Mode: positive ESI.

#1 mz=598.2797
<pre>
60.045 | 12 = C2H6NO+
74.060 | 18 = C3H8NO+
84.044 | 23 = C4H6NO+
96.044 | 7 = C5H6NO+
97.028 | 5 = C5H5O2+
98.060 | 6 = C5H8NO+
126.055 | 100 = C6H8NO2+
127.039 | 4
132.102 | 10 = C6H14NO2+
138.055 | 51 = C7H8NO2+
144.065 | 39 = C6H10NO3+
168.065 | 18 = C8H10NO3+
186.076 | 55 = C8H12NO4+
187.144 | 12 = C9H19N2O2+
204.087 | 70 = C8H14NO5+
215.139 | 6 = C10H19N2O3+
233.150 | 65 = C10H21N2O4+
366.139 | 13 = C14H24NO10+
</pre>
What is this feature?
Likely formula C24H43N3O14 ([M+H]+, ion C24H44N3O14+). (p = 1.00). It comes off at 29 s.
Possible structures for C24H43N3O14 [M+H]+ (probability): CCC(C)C(NC(=O)C(N)C(C)OC1OC(CO)C(O)C(OC2OC(CO)C(O)C(O)C2O)C1NC(C)=O)C(=O)O (in silico) (0.08) | CC(=O)NC1C(OC(C)C(N)C(=O)NC(CC(C)C)C(=O)O)OC(CO)C(O)C1OC1OC(CO)C(O)C(O)C1O (in silico) (0.04) | something else (0.88)

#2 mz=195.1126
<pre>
58.066 | 3 = C3H8N+
70.065 | 3 = C4H8N+
72.081 | 3 = C4H10N+
84.960 | 3
86.096 | 4 = C5H12N+
89.060 | 32
94.041 | 10 = C6H6O+•
98.060 | 5 = C5H8NO+ (loss of C5H7NO)
121.065 | 3 = C8H9O+ (loss of C2H6N2O)
133.086 | 7
135.044 | 6 = C8H7O2+ (loss of C2H8N2)
136.099 | 3
149.107 | 13 = C9H13N2+ (loss of CH2O2)
150.091 | 3 = C9H12NO+ (loss of CH3NO)
150.115 | 2
168.101 | 3 = C9H14NO2+ (loss of HCN)
177.102 | 18 = C10H13N2O+ (loss of H2O)
195.113 | 100 = C10H15N2O2+ precursor
</pre>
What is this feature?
Ion formula C10H15N2O2+; adduct and structure open. (p = 0.98). It comes off at 110 s.
Possible structures for C10H14N2O2 [M+H]+ (probability): Laccarin, CC(O)=C1C(O)=NC2C1=NCCC2C (0.12) | Cc1nc(C)c(CCC(=O)O)nc1C (in silico) (0.06) | something else (0.82)

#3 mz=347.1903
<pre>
70.065 | 12 = C4H8N+
72.081 | 55 = C4H10N+
74.060 | 97 = C3H8NO+
84.044 | 13 = C4H6NO+
84.081 | 13 = C5H10N+
86.096 | 34 = C5H12N+
121.065 | 11 = C8H9O+
129.102 | 96 = C6H13N2O+
145.097 | 15 = C6H13N2O2+
157.097 | 28 = C7H13N2O2+
173.092 | 27 = C7H13N2O3+
173.128 | 11 = C8H17N2O2+
175.119 | 29 = C6H15N4O2+
183.113 | 11 = C9H15N2O2+
191.102 | 100 = C7H15N2O4+
201.123 | 22 = C9H17N2O3+
239.139 | 20 = C12H19N2O3+
329.178 | 16
</pre>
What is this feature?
Likely formula C14H26N4O6 ([M+H]+, ion C14H27N4O6+). (p = 0.97). It comes off at 29 s.
Possible structures for C14H26N4O6 [M+H]+ (probability): CC(NC(=O)C(NC(=O)CN)C(C)C)C(=O)NC(C(=O)O)C(C)O (in silico) (0.06) | CC(NC(=O)C(NC(=O)C(NC(=O)CN)C(C)C)C(C)O)C(=O)O (in silico) (0.05) | something else (0.89)

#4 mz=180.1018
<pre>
56.965 | 44
84.081 | 27 = C5H10N+ (loss of C5H4O2)
84.960 | 37
86.097 | 34
108.044 | 75 = C6H6NO+ (loss of C4H8O)
109.005 | 42
111.968 | 56
121.065 | 100 = C8H9O+ (loss of C2H5NO)
125.023 | 37
128.018 | 22
129.979 | 25
134.060 | 31 = C8H8NO+ (loss of C2H6O)
136.112 | 93 = C9H14N+ (loss of CO2)
138.091 | 51 = C8H12NO+ (loss of C2H2O)
152.071 | 58 = C8H10NO2+ (loss of C2H4)
162.091 | 40 = C10H12NO+ (loss of H2O)
174.985 | 22
180.102 | 54 = C10H14NO2+ precursor
</pre>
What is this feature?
Likely formula C10H13NO2 ([M+H]+, ion C10H14NO2+). (p = 0.92). It comes off at 116 s.

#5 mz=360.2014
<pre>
89.060 | 36 = C4H9O2+
107.070 | 3
120.081 | 100
121.084 | 4
131.049 | 3
133.086 | 19
149.060 | 3
151.096 | 3
166.086 | 83 = C9H12NO2+
167.090 | 4
177.112 | 4
195.123 | 52 = C8H19O5+
</pre>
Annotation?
Formula only (level 4): ion C17H30NO7+; adduct uncertain. It comes off at 29 s.

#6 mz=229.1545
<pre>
56.965 | 40
70.065 | 100 = C4H8N+
72.081 | 9 = C4H10N+
84.045 | 12 = C4H6NO+
84.081 | 8 = C5H10N+
84.960 | 18
86.096 | 68 = C5H12N+
94.041 | 11 = C6H6O+•
116.071 | 77 = C5H10NO2+
171.033 | 10
182.997 | 8
189.043 | 51
201.007 | 23
207.054 | 41
212.039 | 9
219.018 | 17
225.064 | 14
229.155 | 26 = C11H21N2O3+ precursor
</pre>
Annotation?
Likely formula C11H20N2O3 ([M+H]+, ion C11H21N2O3+). (p = 0.96). It comes off at 99 s.
Possible structures for C11H20N2O3 [M+H]+ (probability): Leucylproline, CC(C)CC(N)C(=O)N1CCCC1C(=O)O (0.23) | H-Ile-Pro-OH, CCC(C)C(N)C(=O)N1CCCC1C(=O)O (0.06) | something else (0.71)

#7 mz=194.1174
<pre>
56.965 | 10
72.081 | 7 = C4H10N+
84.960 | 21
86.060 | 8
86.096 | 9 = C5H12N+
89.060 | 32
94.041 | 23
95.049 | 10 = C6H7O+ (loss of C5H9NO)
98.060 | 24 = C5H8NO+ (loss of C6H8O)
119.056 | 12
120.081 | 9 = C8H10N+ (loss of C3H6O2)
121.065 | 100 = C8H9O+ (loss of C3H7NO)
133.086 | 8
135.044 | 19 = C8H7O2+ (loss of C3H9N)
138.091 | 15 = C8H12NO+ (loss of C3H4O)
172.004 | 9
177.022 | 19
194.117 | 48 = C11H16NO2+ precursor
</pre>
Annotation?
C11H15NO2, [M+H]+: CCC(=O)NCCc1ccc(O)cc1 or an isomer (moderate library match). It comes off at 138 s.

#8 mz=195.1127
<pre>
70.065 | 2 = C4H8N+
72.081 | 4 = C4H10N+
84.081 | 2 = C5H10N+
86.096 | 3 = C5H12N+
89.060 | 35
94.041 | 8 = C6H6O+•
107.070 | 2
120.044 | 17 = C7H6NO+ (loss of C3H9NO)
121.028 | 15 = C7H5O2+ (loss of C3H10N2)
121.065 | 3 = C8H9O+ (loss of C2H6N2O)
133.086 | 7
147.092 | 3 = C9H11N2+ (loss of CH4O2)
148.100 | 4 = C9H12N2+•
149.107 | 3 = C9H13N2+ (loss of CH2O2)
150.055 | 4 = C8H8NO2+ (loss of C2H7N)
159.092 | 5 = C10H11N2+ (loss of 2 H2O)
177.102 | 27 = C10H13N2O+ (loss of H2O)
195.113 | 100 = C10H15N2O2+ precursor
</pre>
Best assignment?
Ion formula C10H15N2O2+; adduct and structure open. (p = 0.99). It comes off at 36 s.

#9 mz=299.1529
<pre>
85.040 | 12 = C3H5N2O+
88.022 | 8 = C3H6NS+
90.037 | 6 = C3H8NS+
110.071 | 26 = C5H8N3+
110.096 | 8 = C7H12N+
117.048 | 6 = C4H9N2S+
124.076 | 35 = C7H10NO+
125.006 | 45 = C6H5OS+
128.082 | 30 = C5H10N3O+
138.091 | 14 = C8H12NO+
142.043 | 27 = C5H8N3S+
153.037 | 7 = C8H9OS+
154.043 | 7 = C6H8N3S+
160.054 | 100 = C5H10N3OS+
170.063 | 19 = C8H12NOS+
224.098 | 16 = C11H16N2OS+•
254.096 | 7 = C11H16N3O2S+ (loss of C2H7N)
299.155 | 6 = C13H23N4O2S+ precursor
</pre>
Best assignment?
Likely formula C13H22N4O2S ([M+H]+, ion C13H23N4O2S+). (p = 0.91). It comes off at 18 s.

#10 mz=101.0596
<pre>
55.055 | 100 = C4H7+ (loss of CH2O2)
56.050 | 58
56.965 | 26
57.034 | 3
57.053 | 3
59.050 | 32 = C3H7O+ (loss of C2H2O)
70.013 | 3
72.081 | 9
79.018 | 14
83.049 | 19 = C5H7O+ (loss of H2O)
101.060 | 39 = C5H9O2+ precursor
</pre>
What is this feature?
Likely formula C5H8O2 ([M+H]+, ion C5H9O2+). (p = 0.97). It comes off at 19 s.
Possible structures for C5H8O2 [M+H]+ (probability): 5-valerolactone, O=C1CCCCO1 (0.24) | 4-pentenoic acid, C=CCCC(=O)O (0.05) | Gamma-Valerolactone, CC1CCC(=O)O1 (0.05) | Glutaraldehyde, O=CCCCC=O (0.03) | something else (0.63)

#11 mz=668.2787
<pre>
75.044 | 10 = C3H7O2+
84.044 | 29 = C4H6NO+
126.055 | 100 = C6H8NO2+
130.065 | 19 = C9H8N+
138.055 | 29 = C7H8NO2+
168.066 | 11 = C8H10NO3+
186.076 | 9 = C8H12NO4+
188.070 | 53 = C11H10NO2+
204.087 | 27 = C8H14NO5+
205.097 | 14 = C11H13N2O2+
243.077 | 13 = C13H11N2O3+
260.103 | 9 = C13H14N3O3+
273.134 | 8 = C14H17N4O2+
284.101 | 13
285.086 | 34 = C15H13N2O4+
301.129 | 9
302.112 | 47 = C15H16N3O4+
319.140 | 75
</pre>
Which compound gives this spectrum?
Likely formula C29H41N5O13 ([M+H]+, ion C29H42N5O13+). (p = 0.92). It comes off at 95 s.

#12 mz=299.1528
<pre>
85.040 | 12 = C3H5N2O+
89.060 | 10
90.037 | 7 = C3H8NS+
110.071 | 30 = C5H8N3+
110.096 | 8 = C7H12N+
124.076 | 27 = C7H10NO+
125.005 | 38 = C6H5OS+
128.082 | 29 = C5H10N3O+
138.091 | 14 = C8H12NO+
142.043 | 31 = C5H8N3S+
153.037 | 7 = C8H9OS+
154.043 | 8 = C6H8N3S+
160.054 | 100 = C5H10N3OS+
170.063 | 10 = C8H12NOS+
181.079 | 6 = C9H13N2S+
193.055 | 6
224.098 | 21 = C11H16N2OS+•
254.095 | 5 = C11H16N3O2S+ (loss of C2H7N)
</pre>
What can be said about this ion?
Likely formula C13H22N4O2S ([M+H]+, ion C13H23N4O2S+). (p = 0.91). It comes off at 117 s.

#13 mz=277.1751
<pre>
70.065 | 10 = C4H8N+
72.045 | 3
72.081 | 5 = C4H10N+
86.096 | 5 = C5H12N+
110.060 | 5 = C6H8NO+
112.076 | 10 = C6H10NO+
114.091 | 26 = C6H12NO+
128.107 | 8 = C7H14NO+
131.118 | 6 = C6H15N2O+
145.133 | 4
164.107 | 20 = C10H14NO+
223.144 | 100 = C12H19N2O2+ (loss of 3 H2O)
224.147 | 6
241.155 | 5 = C12H21N2O3+ (loss of 2 H2O)
259.165 | 6 = C12H23N2O4+ (loss of H2O)
277.175 | 7 = C12H25N2O5+ precursor
</pre>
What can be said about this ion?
Likely formula C12H24N2O5 ([M+H]+, ion C12H25N2O5+). (p = 0.95). It comes off at 21 s.
Possible structures for C12H24N2O5 [M+H]+ (probability): CC(=O)NCCCCCNCC(=O)C(O)C(O)CO (in silico) (0.15) | CC(=O)NCCCCCNCC1(O)OCC(O)C1O (in silico) (0.05) | something else (0.80)

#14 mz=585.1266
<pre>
84.960 | 5
193.017 | 100 = C6H9O5S+
194.020 | 4
211.028 | 76 = C6H11O6S+
212.030 | 3
221.012 | 10 = C7H9O6S+
239.022 | 62 = C7H11O7S+
257.033 | 61 = C7H13O8S+
258.036 | 3
267.018 | 4
339.054 | 11 = C15H15O7S+
357.065 | 20 = C15H17O8S+
367.049 | 5
385.059 | 52 = C16H17O9S+
386.063 | 5
403.070 | 77 = C16H19O10S+
404.074 | 7
421.078 | 3
</pre>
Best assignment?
Best formula C25H28O14S as [M+H]+; not identified further. It comes off at 52 s.

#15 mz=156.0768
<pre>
74.097 | 7
83.060 | 5 = C4H7N2+ (loss of C2H3NO2)
95.060 | 7 = C5H7N2+ (loss of CH3NO2)
110.071 | 100 = C5H8N3+ (loss of CH2O2)
111.055 | 18
111.075 | 3
119.019 | 4
130.063 | 5
142.035 | 4
156.077 | 16 = C6H10N3O2+ precursor
</pre>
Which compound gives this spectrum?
Formula C6H9N3O2, ion [M+H]+. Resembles histidine (NC(Cc1cnc[nH]1)C(=O)O) but not peak for peak; possibly an isomer. It comes off at 16 s.

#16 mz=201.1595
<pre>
56.965 | 9
72.045 | 9 = C3H6NO+
72.081 | 16 = C4H10N+
84.960 | 16
86.096 | 91 = C5H12N+
94.041 | 15 = C6H6O+•
114.091 | 31 = C6H12NO+ (loss of C4H9NO)
126.064 | 9
128.107 | 79 = C7H14NO+ (loss of C3H7NO)
131.118 | 12 = C6H15N2O+ (loss of C4H6O)
131.974 | 10
142.123 | 36 = C8H16NO+ (loss of C2H5NO)
145.134 | 100 = C7H17N2O+ (loss of C3H4O)
159.149 | 29 = C8H19N2O+ (loss of C2H2O)
161.958 | 7
177.980 | 7
184.133 | 23 = C10H18NO2+ (loss of NH3)
201.160 | 45 = C10H21N2O2+ precursor
</pre>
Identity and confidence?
Ion formula C10H21N2O2+; adduct and structure open. (p = 1.00). It comes off at 68 s.

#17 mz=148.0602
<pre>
56.050 | 5 = C3H6N+ (loss of C2H4O4)
56.965 | 5
60.081 | 4
74.024 | 4 = C2H4NO2+ (loss of C3H6O2)
74.060 | 8 = C3H8NO+ (loss of C2H2O3)
84.044 | 100 = C4H6NO+ (loss of CH2O2 + H2O)
84.081 | 74
84.960 | 4
85.084 | 6
87.044 | 6 = C4H7O2+ (loss of CH3NO2)
88.039 | 9 = C3H6NO2+ (loss of C2H4O2)
88.047 | 7
102.055 | 34 = C4H8NO2+ (loss of CH2O2)
102.091 | 5
130.050 | 23 = C5H8NO3+ (loss of H2O)
130.086 | 23
130.113 | 4
148.060 | 5 = C5H10NO4+ precursor
</pre>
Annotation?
[M+H]+ of C5H9NO4: glutamic acid, NC(CCC(=O)O)C(=O)O. (p = 0.95). It comes off at 21 s.
Possible structures for C5H9NO4 [M+H]+ (probability): glutamic acid, NC(CCC(=O)O)C(=O)O (0.95) | something else (0.05)

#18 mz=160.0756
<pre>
56.965 | 7
72.081 | 4
72.937 | 6
86.096 | 5
90.948 | 4
100.076 | 3
113.964 | 28
114.128 | 3
117.057 | 4
118.065 | 100 = C8H8N+ (loss of C2H2O)
119.068 | 6
130.065 | 6 = C9H8N+ (loss of CH2O)
131.073 | 6
131.974 | 16
132.081 | 37 = C9H10N+ (loss of CO)
160.076 | 30 = C10H10NO+ precursor
</pre>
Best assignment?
Ion formula C10H10NO+; adduct and structure open. May be an in-source fragment. (p = 1.00). It comes off at 157 s.

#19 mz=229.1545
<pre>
56.965 | 8
70.065 | 29 = C4H8N+
72.081 | 11 = C4H10N+
84.044 | 5 = C4H6NO+
84.081 | 16 = C5H10N+
84.960 | 9
86.096 | 36 = C5H12N+
100.076 | 44 = C5H10NO+
112.076 | 6 = C6H10NO+
114.091 | 6 = C6H12NO+
116.071 | 37 = C5H10NO2+
142.086 | 14 = C7H12NO2+ (loss of C4H9NO)
142.123 | 5 = C8H16NO+ (loss of C3H5NO2)
179.023 | 5
183.113 | 5 = C9H15N2O2+ (loss of C2H6O)
189.006 | 5
211.144 | 7 = C11H19N2O2+ (loss of H2O)
229.155 | 100 = C11H21N2O3+ precursor
</pre>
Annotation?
Likely formula C11H20N2O3 ([M+H]+, ion C11H21N2O3+). (p = 0.90). It comes off at 25 s.

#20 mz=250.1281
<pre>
72.081 | 11
84.081 | 11 = C5H10N+
86.096 | 4
97.028 | 5 = C5H5O2+
100.076 | 11 = C5H10NO+
101.060 | 11
112.076 | 6 = C6H10NO+
132.065 | 4
136.076 | 4 = C8H10NO+
150.091 | 5 = C9H12NO+
178.086 | 8 = C10H12NO2+ (loss of H8O4)
186.112 | 5 = C9H16NO3+ (loss of CH2O2 + H2O)
196.097 | 25 = C10H14NO3+ (loss of 3 H2O)
198.112 | 4
214.107 | 23 = C10H16NO4+ (loss of 2 H2O)
232.118 | 100 = C10H18NO5+ (loss of H2O)
233.122 | 7
250.128 | 17 = C10H20NO6+ precursor
</pre>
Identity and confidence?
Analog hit: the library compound | CC(CO)NC(C=O)C(O)C(O)C(O)CO | [M+H]+ | delta +12.0000 | +C. Formula C10H19NO6, [M+H]+. The formula is firmer than the structure. It comes off at 21 s.

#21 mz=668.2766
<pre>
75.044 | 7 = C3H7O2+
84.044 | 27 = C4H6NO+
126.055 | 100 = C6H8NO2+
130.065 | 20 = C9H8N+
138.055 | 35 = C7H8NO2+
144.066 | 6 = C6H10NO3+
168.066 | 10 = C8H10NO3+
186.076 | 14 = C8H12NO4+
188.070 | 52 = C11H10NO2+
204.087 | 30 = C8H14NO5+
205.098 | 16
243.076 | 17 = C13H11N2O3+
260.103 | 12 = C13H14N3O3+
284.103 | 10 = C15H14N3O3+
285.087 | 32 = C15H13N2O4+
301.129 | 10 = C15H17N4O3+
302.113 | 51 = C15H16N3O4+
319.140 | 78
</pre>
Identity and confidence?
Likely formula C29H41N5O13 ([M+H]+, ion C29H42N5O13+). (p = 0.92). It comes off at 64 s.

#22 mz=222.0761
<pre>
56.965 | 15
72.081 | 10
130.065 | 89 = C9H8N+ (loss of C2H4O4)
132.044 | 49 = C8H6NO+ (loss of C3H6O3)
148.076 | 37 = C9H10NO+ (loss of C2H2O3)
150.999 | 9
158.060 | 42 = C10H8NO+ (loss of CH2O2 + H2O)
161.958 | 11
165.064 | 9
176.071 | 100 = C10H10NO2+ (loss of CH2O2)
176.981 | 10
189.043 | 12
198.969 | 9
199.028 | 11
204.065 | 16 = C11H10NO3+ (loss of H2O)
208.033 | 15
219.971 | 9
222.077 | 12 = C11H12NO4+ precursor
</pre>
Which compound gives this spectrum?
Likely formula C11H11NO4 ([M+H]+, ion C11H12NO4+). (p = 0.96). It comes off at 77 s.

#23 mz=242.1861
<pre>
70.065 | 72 = C4H8N+
72.081 | 20 = C4H10N+
84.081 | 24 = C5H10N+
100.076 | 24 = C5H10NO+
109.076 | 11 = C6H9N2+
110.084 | 27
112.076 | 100 = C6H10NO+
114.091 | 56 = C6H12NO+
126.091 | 31 = C7H12NO+
128.045 | 14 = C4H6N3O2+
131.118 | 42 = C6H15N2O+
144.102 | 19 = C7H14NO2+ (loss of C5H10N2)
185.152 | 12
201.024 | 34
219.035 | 16
224.176 | 42 = C12H22N3O+ (loss of H2O)
225.160 | 15 = C12H21N2O2+ (loss of NH3)
242.186 | 36 = C12H24N3O2+ precursor
</pre>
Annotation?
Ion formula probably C12H24N3O2+. (p = 0.55). It comes off at 22 s.

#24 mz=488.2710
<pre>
70.065 | 8 = C4H8N+
72.081 | 32 = C4H10N+
83.060 | 9 = C4H7N2+
84.044 | 58 = C4H6NO+
86.096 | 26 = C5H12N+
101.071 | 100 = C4H9N2O+
102.055 | 12 = C4H8NO2+
129.066 | 10 = C5H9N2O2+
132.102 | 22 = C6H14NO2+
183.113 | 64 = C9H15N2O2+
197.128 | 35 = C10H17N2O2+
201.123 | 38 = C9H17N2O3+
211.108 | 28 = C10H15N2O3+
228.134 | 9 = C10H18N3O3+
242.150 | 83 = C11H20N3O3+
243.133 | 63 = C11H19N2O4+
260.160 | 28 = C11H22N3O4+
339.166 | 29 = C15H23N4O5+
</pre>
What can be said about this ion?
Likely formula C21H37N5O8 ([M+H]+, ion C21H38N5O8+). (p = 1.00). It comes off at 148 s.

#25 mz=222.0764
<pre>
72.081 | 33
84.960 | 17
86.096 | 10
90.977 | 8
94.041 | 8
120.081 | 7 = C8H10N+
130.065 | 48 = C9H8N+ (loss of C2H4O4)
138.055 | 13 = C7H8NO2+ (loss of C4H4O2)
148.076 | 23 = C9H10NO+ (loss of C2H2O3)
148.112 | 8
158.060 | 21 = C10H8NO+ (loss of CH2O2 + H2O)
176.071 | 100 = C10H10NO2+ (loss of CH2O2)
176.981 | 30
194.118 | 9
198.969 | 17
199.996 | 27
216.980 | 13
222.077 | 7 = C11H12NO4+ precursor
</pre>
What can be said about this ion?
Likely formula C11H11NO4 ([M+H]+, ion C11H12NO4+). (p = 0.95). It comes off at 109 s.

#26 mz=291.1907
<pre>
84.081 | 4
86.096 | 10 = C5H12N+
95.049 | 4
100.076 | 4
110.060 | 5 = C6H8NO+
128.107 | 12 = C7H14NO+
145.133 | 7 = C7H17N2O+
147.050 | 6
173.066 | 5
174.991 | 4
178.122 | 12 = C11H16NO+
191.076 | 19
237.160 | 100 = C13H21N2O2+ (loss of 3 H2O)
238.163 | 8
255.170 | 4
273.081 | 3
273.180 | 4 = C13H25N2O4+ (loss of H2O)
291.190 | 5 = C13H27N2O5+ precursor
</pre>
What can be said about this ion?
Likely formula C13H26N2O5 ([M+H]+, ion C13H27N2O5+). (p = 0.94). It comes off at 23 s.

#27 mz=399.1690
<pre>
73.029 | 14 = C3H5O2+
89.060 | 22
95.049 | 11 = C6H7O+
101.060 | 10 = C5H9O2+
118.086 | 28 = C5H12NO2+
125.006 | 100 = C6H5OS+
133.086 | 10
138.091 | 27 = C8H12NO+
153.037 | 11 = C8H9OS+
214.077 | 14
223.090 | 11 = C11H15N2OS+
260.070 | 35 = C9H14N3O4S+
275.139 | 25 = C15H19N2O3+
308.118 | 17 = C15H20N2O3S+•
352.169 | 10
353.095 | 10
354.112 | 33 = C15H20N3O5S+ (loss of C2H7N)
399.169 | 18 = C17H27N4O5S+ precursor
</pre>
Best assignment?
Likely formula C17H26N4O5S ([M+H]+, ion C17H27N4O5S+). (p = 0.94). It comes off at 78 s.

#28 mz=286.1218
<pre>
70.065 | 10 = C4H8N+
87.044 | 23 = C4H7O2+
88.022 | 8 = C3H6NS+
89.060 | 9
95.049 | 7 = C6H7O+
110.096 | 8 = C7H12N+
115.050 | 100 = C4H7N2O2+
125.006 | 17 = C6H5OS+
125.023 | 33 = C6H5O3+
127.021 | 8 = C6H7OS+
127.087 | 8 = C6H11N2O+
138.091 | 12 = C8H12NO+
146.075 | 20 = C5H12N3S+
147.059 | 10 = C5H11N2OS+
159.022 | 13 = C5H7N2O2S+
170.063 | 12 = C8H12NOS+
240.117 | 7 = C11H18N3OS+ (loss of CH2O2)
241.064 | 16 = C10H13N2O3S+ (loss of C2H7N)
</pre>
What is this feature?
Level 4: C12H19N3O3S | [M+H]+. It comes off at 58 s.

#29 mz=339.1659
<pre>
70.065 | 4 = C4H8N+
162.102 | 9 = C9H12N3+
188.082 | 21 = C10H10N3O+
278.149 | 7 = C14H20N3O3+ (loss of CH3NO2)
296.160 | 7 = C14H22N3O4+ (loss of HNCO)
322.139 | 100 = C15H20N3O5+ (loss of NH3)
323.142 | 8
339.166 | 28 = C15H23N4O5+ precursor
</pre>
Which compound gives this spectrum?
C15H23N4O5+ fits the precursor and fragments; [M+H]+ of C15H22N4O5. Structure not assigned. It comes off at 142 s.

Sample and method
Species: Homo sapiens
Acquired on: Q Exactive
Study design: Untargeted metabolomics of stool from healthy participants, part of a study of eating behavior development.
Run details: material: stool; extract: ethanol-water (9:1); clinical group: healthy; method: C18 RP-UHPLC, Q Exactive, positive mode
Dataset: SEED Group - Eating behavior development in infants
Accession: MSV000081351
